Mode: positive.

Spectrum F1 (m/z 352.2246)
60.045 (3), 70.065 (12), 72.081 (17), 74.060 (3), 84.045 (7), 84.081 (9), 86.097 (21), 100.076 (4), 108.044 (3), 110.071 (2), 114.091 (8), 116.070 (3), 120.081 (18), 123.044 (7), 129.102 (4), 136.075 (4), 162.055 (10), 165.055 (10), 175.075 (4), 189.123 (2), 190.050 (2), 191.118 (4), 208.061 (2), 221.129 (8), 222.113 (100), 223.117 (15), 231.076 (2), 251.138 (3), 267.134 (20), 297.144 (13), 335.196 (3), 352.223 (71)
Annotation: Likely formula C18H29N3O4 ([M+H]+, ion C18H30N3O4+). Likely class: Phenols. Confidence 0.93. RT 0.8 min.
Possible structures for C18H29N3O4 [M+H]+ (probability): CC(=O)NCCCCNCCCNC(=O)CCc1ccc(O)c(O)c1 (in silico) 0.15 | CC(=O)NCCCNCCCCNC(=O)CCc1ccc(O)c(O)c1 (in silico) 0.06 | something else 0.79
Fragment ions: 352.223 = C18H30N3O4+ (precursor) | 267.134 = C13H19N2O4+ (loss of C5H11N) | 222.113 = C12H16NO3+ (loss of C6H14N2O) | 221.129 = C12H17N2O2+ (loss of C6H13NO2) | 175.075 = C11H11O2+ (loss of C7H19N3O2) | 165.055 = C9H9O3+ (loss of C9H21N3O) | 162.055 = C9H8NO2+ (loss of C9H22N2O2) | 129.102 = C6H13N2O+ | 123.044 = C7H7O2+ | 120.081 = C8H10N+ | 114.091 = C6H12NO+ | 100.076 = C5H10NO+ | 86.097 = C5H12N+ | 84.081 = C5H10N+ | 84.045 = C4H6NO+ | 72.081 = C4H10N+ | 70.065 = C4H8N+

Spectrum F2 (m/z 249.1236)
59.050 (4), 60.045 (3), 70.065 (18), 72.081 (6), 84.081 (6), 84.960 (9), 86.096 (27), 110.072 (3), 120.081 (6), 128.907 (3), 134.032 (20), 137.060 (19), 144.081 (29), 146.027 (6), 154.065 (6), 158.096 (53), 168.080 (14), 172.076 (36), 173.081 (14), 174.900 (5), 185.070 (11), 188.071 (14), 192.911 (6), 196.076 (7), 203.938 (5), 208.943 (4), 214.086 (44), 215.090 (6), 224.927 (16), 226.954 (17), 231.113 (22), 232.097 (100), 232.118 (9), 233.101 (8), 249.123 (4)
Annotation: The ion is C13H17N2O3+. Confidence 0.94. RT 1.2 min.
Possible structures for C13H16N2O3 [M+H]+ (probability): 2-amino-3-[2-(2-hydroxyethyl)-1H-indol-3-yl]propanoic acid, NC(Cc1c(CCO)[nH]c2ccccc12)C(=O)O 0.20 | something else 0.80
Fragment ions: 249.123 = C13H17N2O3+ (precursor) | 232.097 = C13H14NO3+ (loss of NH3) | 231.113 = C13H15N2O2+ (loss of H2O) | 214.086 = C13H12NO2+ (loss of H2O + NH3) | 196.076 = C13H10NO+ (loss of 2 H2O + NH3) | 188.071 = C11H10NO2+ (loss of C2H7NO) | 185.070 = C11H9N2O+ (loss of C2H8O2) | 172.076 = C11H10NO+ (loss of C2H7NO2) | 168.080 = C12H10N+ (loss of CH7NO3) | 158.096 = C11H12N+ (loss of C2H5NO3) | 154.065 = C11H8N+ (loss of C2H9NO3) | 144.081 = C10H10N+ (loss of C3H7NO3) | 137.060 = C8H9O2+ (loss of C5H8N2O) | 120.081 = C8H10N+ (loss of C5H7NO3) | 86.096 = C5H12N+ (loss of C8H5NO3) | 84.081 = C5H10N+ (loss of C8H7NO3) | 72.081 = C4H10N+ (loss of C9H7NO3) | 70.065 = C4H8N+ (loss of C9H9NO3) | 59.050 = C3H7O+ (loss of C10H10N2O2)

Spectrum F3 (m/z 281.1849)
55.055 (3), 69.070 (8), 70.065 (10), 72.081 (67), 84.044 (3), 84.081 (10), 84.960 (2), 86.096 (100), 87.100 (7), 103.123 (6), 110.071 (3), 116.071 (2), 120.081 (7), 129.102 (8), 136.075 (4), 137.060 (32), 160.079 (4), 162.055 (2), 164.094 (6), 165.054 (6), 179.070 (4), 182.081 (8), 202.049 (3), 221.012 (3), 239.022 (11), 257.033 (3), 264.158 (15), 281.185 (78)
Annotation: Likely formula C15H24N2O3 ([M+H]+, ion C15H25N2O3+). Confidence 0.92. RT 1.2 min.
Possible structures for C15H24N2O3 [M+H]+ (probability): COc1cc(CCC(=O)NCCCCCN)ccc1O (in silico) 0.19 | something else 0.81
Fragment ions: 281.185 = C15H25N2O3+ (precursor) | 264.158 = C15H22NO3+ (loss of NH3) | 182.081 = C9H12NO3+ (loss of C6H13N) | 165.054 = C9H9O3+ (loss of C6H16N2) | 137.060 = C8H9O2+ (loss of C7H16N2O) | 129.102 = C6H13N2O+ (loss of C9H12O2) | 120.081 = C8H10N+ (loss of C7H15NO3) | 103.123 = C5H15N2+ (loss of C10H10O3) | 86.096 = C5H12N+ (loss of C10H13NO3) | 84.081 = C5H10N+ (loss of C10H15NO3) | 72.081 = C4H10N+ | 70.065 = C4H8N+ | 69.070 = C5H9+

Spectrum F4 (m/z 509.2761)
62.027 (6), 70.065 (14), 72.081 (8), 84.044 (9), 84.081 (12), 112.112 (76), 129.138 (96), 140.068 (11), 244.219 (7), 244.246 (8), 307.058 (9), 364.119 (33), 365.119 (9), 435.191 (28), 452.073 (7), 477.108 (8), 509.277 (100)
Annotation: Likely formula C28H36N4O5 ([M+H]+, ion C28H37N4O5+). Confidence 0.94. RT 1.1 min.
Fragment ions: 509.277 = C28H37N4O5+ (precursor) | 435.191 = C25H27N2O5+ (loss of C3H10N2) | 364.119 = C21H18NO5+ (loss of C7H19N3) | 129.138 = C7H17N2+ | 112.112 = C7H14N+ | 84.081 = C5H10N+ | 84.044 = C4H6NO+ | 72.081 = C4H10N+ | 70.065 = C4H8N+

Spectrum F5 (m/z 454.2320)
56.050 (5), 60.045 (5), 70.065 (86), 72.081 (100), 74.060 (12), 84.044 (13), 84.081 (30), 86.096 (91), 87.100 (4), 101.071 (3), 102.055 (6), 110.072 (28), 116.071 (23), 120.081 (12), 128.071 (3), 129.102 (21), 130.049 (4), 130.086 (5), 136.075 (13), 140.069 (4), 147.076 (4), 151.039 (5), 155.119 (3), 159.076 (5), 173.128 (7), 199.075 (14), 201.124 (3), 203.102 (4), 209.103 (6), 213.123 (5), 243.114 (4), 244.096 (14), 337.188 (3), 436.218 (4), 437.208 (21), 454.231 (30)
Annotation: C25H32N3O5+ fits the precursor and fragments; [M+H]+ of C25H31N3O5. Structure not assigned. RT 1.8 min.
Fragment ions: 454.231 = C25H32N3O5+ (precursor) | 437.208 = C25H29N2O5+ (loss of NH3) | 244.096 = C14H14NO3+ | 243.114 = C14H15N2O2+ | 213.123 = C10H17N2O3+ | 203.102 = C8H15N2O4+ | 199.075 = C13H11O2+ | 173.128 = C8H17N2O2+ | 159.076 = C6H11N2O3+ | 151.039 = C8H7O3+ | 136.075 = C8H10NO+ | 130.086 = C6H12NO2+ | 130.049 = C5H8NO3+ | 129.102 = C6H13N2O+ | 120.081 = C8H10N+ | 116.071 = C5H10NO2+ | 110.072 = C5H8N3+ | 102.055 = C4H8NO2+ | 86.096 = C5H12N+ | 84.081 = C5H10N+ | 84.044 = C4H6NO+ | 74.060 = C3H8NO+ | 72.081 = C4H10N+ | 70.065 = C4H8N+ | 60.045 = C2H6NO+ | 56.050 = C3H6N+

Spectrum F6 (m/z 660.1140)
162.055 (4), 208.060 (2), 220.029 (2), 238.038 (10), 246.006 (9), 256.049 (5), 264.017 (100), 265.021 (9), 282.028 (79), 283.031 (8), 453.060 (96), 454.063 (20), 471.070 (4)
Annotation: Unassigned. RT 1.6 min.

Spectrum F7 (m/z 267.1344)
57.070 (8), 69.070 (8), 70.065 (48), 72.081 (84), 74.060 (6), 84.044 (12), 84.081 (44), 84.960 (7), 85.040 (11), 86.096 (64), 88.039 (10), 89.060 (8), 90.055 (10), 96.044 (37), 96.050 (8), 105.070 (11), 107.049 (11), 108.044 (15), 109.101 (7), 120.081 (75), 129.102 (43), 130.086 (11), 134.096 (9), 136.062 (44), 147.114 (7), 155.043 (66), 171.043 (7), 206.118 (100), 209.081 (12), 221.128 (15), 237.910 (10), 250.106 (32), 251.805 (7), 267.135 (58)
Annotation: Likely formula C13H18N2O4 ([M+H]+, ion C13H19N2O4+). Confidence 0.95. RT 0.8 min.
Fragment ions: 267.135 = C13H19N2O4+ (precursor) | 250.106 = C13H16NO4+ (loss of NH3) | 221.128 = C12H17N2O2+ (loss of CH2O2) | 209.081 = C11H13O4+ (loss of C2H6N2) | 206.118 = C12H16NO2+ (loss of CH3NO2) | 171.043 = C11H7O2+ (loss of C2H12N2O2) | 134.096 = C9H12N+ (loss of C4H7NO4) | 130.086 = C6H12NO2+ (loss of C7H7NO2) | 129.102 = C6H13N2O+ (loss of C7H6O3) | 120.081 = C8H10N+ (loss of C5H9NO4) | 109.101 = C8H13+ (loss of C5H6N2O4) | 108.044 = C6H6NO+ (loss of C7H13NO3) | 107.049 = C7H7O+ (loss of C6H12N2O3) | 105.070 = C8H9+ (loss of C5H10N2O4) | 96.044 = C5H6NO+ (loss of C8H13NO3) | 90.055 = C3H8NO2+ (loss of C10H11NO2) | 89.060 = C4H9O2+ (loss of C9H10N2O2) | 88.039 = C3H6NO2+ (loss of C10H13NO2) | 86.096 = C5H12N+ (loss of C8H7NO4) | 85.040 = C3H5N2O+ (loss of C10H14O3) | 84.081 = C5H10N+ (loss of C8H9NO4) | 84.044 = C4H6NO+ (loss of C9H13NO3) | 74.060 = C3H8NO+ (loss of C10H11NO3) | 72.081 = C4H10N+ (loss of C9H9NO4) | 70.065 = C4H8N+ (loss of C9H11NO4) | 69.070 = C5H9+ (loss of C8H10N2O4) | 57.070 = C4H9+

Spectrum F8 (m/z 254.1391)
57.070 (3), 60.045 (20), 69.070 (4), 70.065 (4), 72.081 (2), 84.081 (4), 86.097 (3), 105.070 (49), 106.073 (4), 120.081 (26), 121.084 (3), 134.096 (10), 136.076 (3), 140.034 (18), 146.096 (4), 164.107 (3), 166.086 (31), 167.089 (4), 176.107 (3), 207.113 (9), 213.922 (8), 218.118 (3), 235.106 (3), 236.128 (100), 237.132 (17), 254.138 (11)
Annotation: Likely formula C13H19NO4 ([M+H]+, ion C13H20NO4+). Confidence 0.95. RT 0.9 min.
Fragment ions: 254.138 = C13H20NO4+ (precursor) | 236.128 = C13H18NO3+ (loss of H2O) | 166.086 = C9H12NO2+ (loss of C4H8O2) | 140.034 = C6H6NO3+ (loss of C7H14O) | 134.096 = C9H12N+ (loss of C4H8O4) | 120.081 = C8H10N+ (loss of C5H10O4) | 105.070 = C8H9+ (loss of C5H11NO4) | 69.070 = C5H9+ (loss of C8H11NO4) | 60.045 = C2H6NO+ (loss of C11H14O3)

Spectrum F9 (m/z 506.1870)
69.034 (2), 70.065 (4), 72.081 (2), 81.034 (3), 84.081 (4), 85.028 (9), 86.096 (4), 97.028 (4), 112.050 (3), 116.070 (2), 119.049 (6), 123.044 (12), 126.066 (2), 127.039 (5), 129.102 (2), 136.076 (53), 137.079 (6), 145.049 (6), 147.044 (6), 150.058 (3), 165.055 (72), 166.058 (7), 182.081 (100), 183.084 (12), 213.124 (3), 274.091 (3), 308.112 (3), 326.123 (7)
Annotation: Likely formula C21H31NO13 ([M+H]+, ion C21H32NO13+). Likely class: Carboxylic acids and derivatives. Confidence 0.99. RT 0.4 min.
Fragment ions: 326.123 = C15H20NO7+ (loss of C6H12O6) | 182.081 = C9H12NO3+ | 165.055 = C9H9O3+ | 147.044 = C9H7O2+ | 145.049 = C6H9O4+ | 136.076 = C8H10NO+ | 127.039 = C6H7O3+ | 123.044 = C7H7O2+ | 119.049 = C8H7O+ | 97.028 = C5H5O2+ | 86.096 = C5H12N+ | 85.028 = C4H5O2+ | 70.065 = C4H8N+

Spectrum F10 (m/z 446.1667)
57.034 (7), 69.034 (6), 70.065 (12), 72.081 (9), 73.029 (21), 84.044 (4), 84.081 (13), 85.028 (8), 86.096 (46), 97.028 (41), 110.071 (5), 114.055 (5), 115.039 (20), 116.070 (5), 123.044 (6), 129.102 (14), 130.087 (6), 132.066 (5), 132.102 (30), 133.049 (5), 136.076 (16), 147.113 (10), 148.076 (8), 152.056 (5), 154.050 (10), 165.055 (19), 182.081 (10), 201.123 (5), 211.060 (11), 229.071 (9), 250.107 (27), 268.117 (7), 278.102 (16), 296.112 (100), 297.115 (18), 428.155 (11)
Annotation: Likely formula C19H27NO11 ([M+H]+, ion C19H28NO11+). Confidence 0.97. RT 0.4 min.
Fragment ions: 428.155 = C19H26NO10+ (loss of H2O) | 296.112 = C14H18NO6+ (loss of C5H10O5) | 278.102 = C14H16NO5+ (loss of C5H12O6) | 268.117 = C13H18NO5+ (loss of C6H10O6) | 250.107 = C13H16NO4+ (loss of C6H12O7) | 229.071 = C10H13O6+ | 211.060 = C10H11O5+ | 182.081 = C9H12NO3+ | 165.055 = C9H9O3+ | 154.050 = C7H8NO3+ | 148.076 = C9H10NO+ | 136.076 = C8H10NO+ | 133.049 = C5H9O4+ | 132.102 = C6H14NO2+ | 132.066 = C5H10NO3+ | 130.087 = C6H12NO2+ | 123.044 = C7H7O2+ | 116.070 = C5H10NO2+ | 115.039 = C5H7O3+ | 114.055 = C5H8NO2+ | 97.028 = C5H5O2+ | 86.096 = C5H12N+ | 85.028 = C4H5O2+ | 84.081 = C5H10N+ | 84.044 = C4H6NO+ | 73.029 = C3H5O2+ | 72.081 = C4H10N+ | 70.065 = C4H8N+ | 69.034 = C4H5O+ | 57.034 = C3H5O+

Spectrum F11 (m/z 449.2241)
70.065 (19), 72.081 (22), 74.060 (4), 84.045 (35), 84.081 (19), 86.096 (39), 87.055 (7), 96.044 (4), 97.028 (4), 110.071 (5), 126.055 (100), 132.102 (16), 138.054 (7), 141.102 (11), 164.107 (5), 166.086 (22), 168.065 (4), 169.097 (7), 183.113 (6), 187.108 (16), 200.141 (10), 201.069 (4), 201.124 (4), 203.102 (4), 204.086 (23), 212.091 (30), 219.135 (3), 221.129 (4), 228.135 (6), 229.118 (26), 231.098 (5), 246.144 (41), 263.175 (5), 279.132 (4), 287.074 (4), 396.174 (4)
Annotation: Likely formula C18H32N4O9 ([M+H]+, ion C18H33N4O9+). Confidence 0.95. RT 0.7 min.
Possible structures for C18H32N4O9 [M+H]+ (probability): CC(=O)NC1C(NC(=O)CC(N)C(=O)NC(CC(C)C)C(=O)O)OC(CO)C(O)C1O (in silico) 0.10 | CCC(C)C(NC(=O)C(N)CC(=O)NC1OC(CO)C(O)C(O)C1NC(C)=O)C(=O)O (in silico) 0.03 | something else 0.87
Fragment ions: 263.175 = C15H23N2O2+ (loss of C3H10N2O7) | 246.144 = C10H20N3O4+ | 231.098 = C9H15N2O5+ | 229.118 = C10H17N2O4+ | 228.135 = C10H18N3O3+ | 221.129 = C12H17N2O2+ | 212.091 = C10H14NO4+ | 204.086 = C8H14NO5+ | 201.124 = C9H17N2O3+ | 187.108 = C8H15N2O3+ | 183.113 = C9H15N2O2+ | 169.097 = C8H13N2O2+ | 168.065 = C8H10NO3+ | 166.086 = C9H12NO2+ | 164.107 = C10H14NO+ | 141.102 = C7H13N2O+ | 138.054 = C7H8NO2+ | 132.102 = C6H14NO2+ | 126.055 = C6H8NO2+ | 110.071 = C5H8N3+ | 87.055 = C3H7N2O+ | 86.096 = C5H12N+ | 84.081 = C5H10N+ | 84.045 = C4H6NO+ | 74.060 = C3H8NO+ | 72.081 = C4H10N+ | 70.065 = C4H8N+

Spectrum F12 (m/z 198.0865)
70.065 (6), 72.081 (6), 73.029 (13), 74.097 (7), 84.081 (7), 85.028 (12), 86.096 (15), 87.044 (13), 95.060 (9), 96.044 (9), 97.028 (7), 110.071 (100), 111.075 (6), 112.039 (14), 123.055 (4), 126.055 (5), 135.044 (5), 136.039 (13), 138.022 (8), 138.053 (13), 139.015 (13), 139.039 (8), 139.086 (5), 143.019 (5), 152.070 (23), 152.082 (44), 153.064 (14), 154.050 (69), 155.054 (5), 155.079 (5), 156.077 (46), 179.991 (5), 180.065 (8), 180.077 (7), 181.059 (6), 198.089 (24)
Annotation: C8H11N3O3, seen as [M+H]+. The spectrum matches N-Acetylhistidine, C(C)(O)=NC(Cc1cnc[nH]1)C(=O)O (MSI level 2). RT 0.3 min.
Fragment ions: 198.089 = C8H12N3O3+ (precursor) | 180.077 = C8H10N3O2+ (loss of H2O) | 156.077 = C6H10N3O2+ (loss of C2H2O) | 154.050 = C7H8NO3+ (loss of CH4N2) | 152.082 = C7H10N3O+ (loss of CH2O2) | 139.086 = C7H11N2O+ (loss of CHNO2) | 139.039 = C7H7O3+ (loss of CH5N3) | 136.039 = C7H6NO2+ (loss of CH6N2O) | 126.055 = C6H8NO2+ (loss of C2H4N2O) | 112.039 = C5H6NO2+ (loss of C3H6N2O) | 110.071 = C5H8N3+ histidine immonium | 97.028 = C5H5O2+ (loss of C3H7N3O) | 96.044 = C5H6NO+ (loss of C3H6N2O2) | 95.060 = C5H7N2+ (loss of C3H5NO3) | 87.044 = C4H7O2+ (loss of C4H5N3O) | 86.096 = C5H12N+ (loss of C3N2O3) | 85.028 = C4H5O2+ (loss of C4H7N3O) | 84.081 = C5H10N+ (loss of C3H2N2O3) | 73.029 = C3H5O2+ (loss of C5H7N3O) | 72.081 = C4H10N+ (loss of C4H2N2O3) | 70.065 = C4H8N+ (loss of C4H4N2O3)

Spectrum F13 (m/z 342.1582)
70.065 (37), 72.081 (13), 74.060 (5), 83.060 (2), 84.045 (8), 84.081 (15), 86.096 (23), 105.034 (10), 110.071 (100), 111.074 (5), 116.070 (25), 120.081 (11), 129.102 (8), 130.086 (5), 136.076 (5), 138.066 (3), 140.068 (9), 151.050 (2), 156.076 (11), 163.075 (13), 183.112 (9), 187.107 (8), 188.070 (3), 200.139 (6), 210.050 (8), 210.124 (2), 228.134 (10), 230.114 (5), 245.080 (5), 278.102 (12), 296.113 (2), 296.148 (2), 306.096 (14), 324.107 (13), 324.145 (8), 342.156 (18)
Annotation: The ion is C17H20N5O3+. Confidence 0.99. RT 0.6 min.
Fragment ions: 342.156 = C17H20N5O3+ (precursor) | 324.145 = C17H18N5O2+ (loss of H2O) | 187.107 = C8H15N2O3+ (loss of C9H5N3) | 183.112 = C9H15N2O2+ (loss of C8H5N3O) | 163.075 = C10H11O2+ (loss of C7H9N5O) | 156.076 = C6H10N3O2+ (loss of C11H10N2O) | 136.076 = C8H10NO+ | 130.086 = C6H12NO2+ | 129.102 = C6H13N2O+ | 120.081 = C8H10N+ | 116.070 = C5H10NO2+ | 110.071 = C5H8N3+ | 105.034 = C7H5O+ | 86.096 = C5H12N+ | 84.081 = C5H10N+ | 84.045 = C4H6NO+ | 74.060 = C3H8NO+ | 72.081 = C4H10N+ | 70.065 = C4H8N+

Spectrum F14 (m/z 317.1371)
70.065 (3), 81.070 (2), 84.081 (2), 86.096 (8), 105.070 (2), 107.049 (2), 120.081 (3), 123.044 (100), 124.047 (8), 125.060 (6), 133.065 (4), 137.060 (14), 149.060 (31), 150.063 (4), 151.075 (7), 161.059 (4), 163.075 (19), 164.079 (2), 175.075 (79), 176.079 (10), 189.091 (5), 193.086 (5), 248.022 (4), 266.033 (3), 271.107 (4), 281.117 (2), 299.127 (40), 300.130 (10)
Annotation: The ion is C18H21O5+. Confidence 1.00. RT 2.0 min.
Fragment ions: 299.127 = C18H19O4+ (loss of H2O) | 193.086 = C11H13O3+ (loss of C7H8O2) | 189.091 = C12H13O2+ (loss of C6H8O3) | 175.075 = C11H11O2+ (loss of C7H10O3) | 163.075 = C10H11O2+ (loss of C8H10O3) | 151.075 = C9H11O2+ (loss of C9H10O3) | 149.060 = C9H9O2+ (loss of C9H12O3) | 137.060 = C8H9O2+ (loss of C10H12O3) | 125.060 = C7H9O2+ (loss of C11H12O3) | 123.044 = C7H7O2+ (loss of C11H14O3)

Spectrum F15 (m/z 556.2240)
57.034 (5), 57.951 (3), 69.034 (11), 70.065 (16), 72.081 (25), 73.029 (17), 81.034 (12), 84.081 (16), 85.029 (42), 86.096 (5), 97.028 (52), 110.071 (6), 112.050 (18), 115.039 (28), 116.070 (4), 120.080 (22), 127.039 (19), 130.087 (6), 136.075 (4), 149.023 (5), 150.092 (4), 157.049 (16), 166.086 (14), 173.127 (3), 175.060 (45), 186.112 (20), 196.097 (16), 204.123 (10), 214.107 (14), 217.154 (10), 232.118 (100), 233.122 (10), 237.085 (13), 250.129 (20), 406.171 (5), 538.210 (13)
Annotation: The ion is C22H38NO15+. Confidence 0.96. RT 0.5 min.
Fragment ions: 538.210 = C22H36NO14+ (loss of H2O) | 406.171 = C17H28NO10+ (loss of C5H10O5) | 250.129 = C10H20NO6+ | 232.118 = C10H18NO5+ | 214.107 = C10H16NO4+ | 204.123 = C9H18NO4+ | 196.097 = C10H14NO3+ | 186.112 = C9H16NO3+ | 175.060 = C7H11O5+ | 166.086 = C9H12NO2+ | 157.049 = C7H9O4+ | 149.023 = C8H5O3+ | 130.087 = C6H12NO2+ | 127.039 = C6H7O3+ | 120.080 = C8H10N+ | 115.039 = C5H7O3+ | 97.028 = C5H5O2+ | 86.096 = C5H12N+ | 85.029 = C4H5O2+ | 84.081 = C5H10N+ | 81.034 = C5H5O+ | 73.029 = C3H5O2+ | 72.081 = C4H10N+ | 70.065 = C4H8N+ | 69.034 = C4H5O+ | 57.034 = C3H5O+

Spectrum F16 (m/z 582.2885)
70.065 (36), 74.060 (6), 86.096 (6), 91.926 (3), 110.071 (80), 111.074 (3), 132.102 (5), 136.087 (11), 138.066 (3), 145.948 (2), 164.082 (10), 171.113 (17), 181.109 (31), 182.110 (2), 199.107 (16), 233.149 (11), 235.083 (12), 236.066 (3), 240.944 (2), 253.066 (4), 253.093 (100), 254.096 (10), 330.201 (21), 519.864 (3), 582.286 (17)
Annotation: Likely formula C25H39N7O9 ([M+H]+, ion C25H40N7O9+). Likely class: Polypeptides. Confidence 0.97. RT 1.4 min.
Fragment ions: 582.286 = C25H40N7O9+ (precursor) | 330.201 = C15H28N3O5+ | 235.083 = C10H11N4O3+ | 233.149 = C10H21N2O4+ | 199.107 = C9H15N2O3+ | 181.109 = C8H13N4O+ | 171.113 = C8H15N2O2+ | 164.082 = C8H10N3O+ | 136.087 = C7H10N3+ | 132.102 = C6H14NO2+ | 110.071 = C5H8N3+ | 86.096 = C5H12N+ | 74.060 = C3H8NO+ | 70.065 = C4H8N+

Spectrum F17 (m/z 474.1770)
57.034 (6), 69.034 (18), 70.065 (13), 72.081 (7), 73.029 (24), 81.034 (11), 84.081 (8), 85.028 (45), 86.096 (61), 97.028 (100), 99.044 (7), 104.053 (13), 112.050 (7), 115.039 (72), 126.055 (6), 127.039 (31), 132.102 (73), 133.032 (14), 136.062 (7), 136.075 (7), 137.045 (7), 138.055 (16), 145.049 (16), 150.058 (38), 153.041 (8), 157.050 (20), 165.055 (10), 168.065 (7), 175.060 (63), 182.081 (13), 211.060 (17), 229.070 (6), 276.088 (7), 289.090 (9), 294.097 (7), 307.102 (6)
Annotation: The ion is C17H32NO14+. Likely class: Organooxygen compounds. Confidence 0.99. RT 0.4 min.
Fragment ions: 307.102 = C12H19O9+ (loss of C5H13NO5) | 294.097 = C14H16NO6+ (loss of C3H16O8) | 229.070 = C10H13O6+ | 211.060 = C10H11O5+ | 182.081 = C9H12NO3+ | 175.060 = C7H11O5+ | 168.065 = C8H10NO3+ | 165.055 = C9H9O3+ | 157.050 = C7H9O4+ | 145.049 = C6H9O4+ | 137.045 = C4H9O5+ | 127.039 = C6H7O3+ | 115.039 = C5H7O3+ | 99.044 = C5H7O2+ | 97.028 = C5H5O2+ | 85.028 = C4H5O2+ | 81.034 = C5H5O+ | 73.029 = C3H5O2+ | 69.034 = C4H5O+ | 57.034 = C3H5O+

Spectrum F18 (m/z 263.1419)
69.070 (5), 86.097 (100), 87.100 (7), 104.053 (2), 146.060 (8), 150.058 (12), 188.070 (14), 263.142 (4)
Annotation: Putatively H-Ile-Met-OH (C11H22N2O3S, [M+H]+): CCC(C)C(N)C(=O)NC(CCSC)C(=O)O Ambiguous: Leu-met (CSCCC(NC(=O)C(N)CC(C)C)C(=O)O) fits too. Compound class: Carboxylic acids and derivatives. RT 1.1 min.
Fragment ions: 263.142 = C11H23N2O3S+ (precursor) | 150.058 = C5H12NO2S+ (loss of C6H11NO) | 104.053 = C4H10NS+ (loss of C7H13NO3) | 86.097 = C5H12N+ (loss of C6H11NO3S) | 69.070 = C5H9+ (loss of C6H14N2O3S)

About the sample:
Species: Mus musculus
Acquired on: Q Exactive
Method: C18 UHPLC, Q Exactive, positive mode
Strain: C57BL/6N
Material: feces
Study: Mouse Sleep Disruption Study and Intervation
Keywords: Sleep Disruption
